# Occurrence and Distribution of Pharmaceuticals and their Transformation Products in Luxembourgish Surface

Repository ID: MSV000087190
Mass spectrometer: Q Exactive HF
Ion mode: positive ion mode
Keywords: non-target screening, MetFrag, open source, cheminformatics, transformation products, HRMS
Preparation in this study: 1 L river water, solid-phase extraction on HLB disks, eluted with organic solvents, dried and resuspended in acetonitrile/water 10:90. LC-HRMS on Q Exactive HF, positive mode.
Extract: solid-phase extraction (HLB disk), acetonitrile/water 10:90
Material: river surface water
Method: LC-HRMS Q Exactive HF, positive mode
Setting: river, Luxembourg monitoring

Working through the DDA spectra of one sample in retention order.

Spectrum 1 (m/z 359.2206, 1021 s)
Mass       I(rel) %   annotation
67.054     3
95.049     3
109.101    100        C8H13+
121.101    2
127.112    6          C8H15O+
133.101    8          C10H13+
137.096    4
143.086    5          C11H11+
145.101    3
151.075    4          C9H11O2+
155.107    3
161.096    13         C11H13O+
189.091    14         C12H13O2+
189.128    3
207.138    2
313.217    2
323.201    3
341.173    4
341.210    6          C22H29O3+
359.222    21         C22H31O4+ (precursor)
Call: The ion is C22H31O4+. Estimated probability 1.00.

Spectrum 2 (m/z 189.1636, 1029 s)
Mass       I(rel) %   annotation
69.070     2          C5H9+
81.070     3          C6H9+
95.086     6          C7H11+
105.070    5          C8H9+
107.086    3          C8H11+
109.101    2          C8H13+
119.049    6
119.086    14         C9H11+
121.101    2          C9H13+
131.085    2          C10H11+
133.101    15         C10H13+
143.085    3
145.101    5          C11H13+
147.080    4
147.117    16         C11H15+
156.093    2
161.096    4
161.107    2
161.133    7          C12H17+
171.080    2
171.117    11
189.164    100        C14H21+ (precursor)
Call: The ion is C14H21+. Estimated probability 1.00.

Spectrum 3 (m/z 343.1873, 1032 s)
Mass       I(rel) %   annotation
55.054     36         C4H7+
57.070     100        C4H9+
59.049     9          C3H7O+
83.086     41         C6H11+
89.060     8          C4H9O2+
98.984     43         H4O4P+
101.096    52         C6H13O+
125.000    18         C2H6O4P+
133.101    6          C10H13+
143.010    61         C2H8O5P+
147.117    6          C11H15+
187.036    5          C4H12O6P+
199.073    13         C6H16O5P+
243.099    18         C8H20O6P+
269.153    5
283.169    5
297.184    9
311.163    4          C13H28O6P+
325.142    7
325.180    13
325.216    10
343.188    61         C14H32O7P+ (precursor)
Call: C14H32O7P+; most likely C14H31O7P as [M+H]+. No structure assigned. Estimated probability 0.94.
Possible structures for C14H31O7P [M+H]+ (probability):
bis(2-butoxyethyl) 2-hydroxyethyl phosphate, CCCCOCCOP(=O)(OCCO)OCCOCCCC (0.30)
CCCCOCCOCCOP(=O)(O)OCCOCCCC (in silico) (0.11)
other (0.59)

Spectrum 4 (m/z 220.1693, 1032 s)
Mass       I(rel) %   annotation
85.101     21         C6H13+
91.054     100        C7H7+
113.096    9          C7H13O+
114.128    2
122.105    3
192.030    3
202.130    2
202.167    3
220.169    92         C14H22NO+ (precursor)
Call: The ion is C14H22NO+. Estimated probability 0.98.

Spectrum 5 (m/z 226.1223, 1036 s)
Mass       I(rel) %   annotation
91.054     100        C7H7+
148.076    10         C9H10NO+
181.101    11         C14H13+
226.123    16         C15H16NO+ (precursor)
Call: C15H16NO+; most likely C15H15NO as [M+H]+. No structure assigned. Estimated probability 0.99.
Possible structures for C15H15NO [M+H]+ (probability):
N,N-dibenzylformamide, O=CN(Cc1ccccc1)Cc1ccccc1 (0.35)
N-Benzyl-2-phenylacetamide, O=C(Cc1ccccc1)NCc1ccccc1 (0.12)
other (0.53)

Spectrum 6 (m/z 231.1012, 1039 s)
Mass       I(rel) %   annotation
123.081    3
133.101    3
147.117    3
157.101    3
161.096    12         C11H13O+
171.117    6
173.133    3
175.076    2
175.112    3
185.096    100        C13H13O+
185.132    9
187.148    2
189.091    2
189.127    4
203.143    3
213.127    7
213.164    4
231.101    20         C14H15O3+ (precursor)
Call: C14H15O3+; most likely C14H14O3 as [M+H]+. No structure assigned. Estimated probability 0.95.

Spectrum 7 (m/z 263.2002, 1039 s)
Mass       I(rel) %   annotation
57.070     62         C4H9+
81.070     10         C6H9+
119.086    13         C9H11+
133.101    13         C10H13+
147.080    20         C10H11O+
161.096    25         C11H13O+
163.112    17         C11H15O+
175.148    10         C13H19+
177.127    37         C12H17O+
179.106    11         C11H15O2+
185.133    17         C14H17+
189.091    17
189.128    13         C13H17O+
199.148    11         C15H19+
203.143    53         C14H19O+
207.102    37
217.159    22         C15H21O+
219.174    57         C15H23O+
227.143    11
233.190    10         C16H25O+
245.153    55
263.200    100        C17H27O2+ (precursor)
Call: The ion is C17H27O2+. Estimated probability 0.98.

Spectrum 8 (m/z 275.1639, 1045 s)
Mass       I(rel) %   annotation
57.070     17         C4H9+
81.070     12         C6H9+
95.086     17         C7H11+
109.065    23         C7H9O+
109.101    14         C8H13+
119.085    12         C9H11+
121.101    24         C9H13+
123.080    49         C8H11O+
133.101    15         C10H13+
149.023    44         C8H5O3+
149.096    12         C10H13O+
159.117    11         C12H15+
161.096    10         C11H13O+
173.132    16         C13H17+
203.143    10         C14H19O+
213.164    31         C16H21+
217.159    12         C15H21O+
231.138    15         C15H19O2+
231.174    100        C16H23O+
235.169    13
259.132    13         C16H19O3+
259.169    43
Call: Ion formula probably C17H23O3+. Estimated probability 0.84.
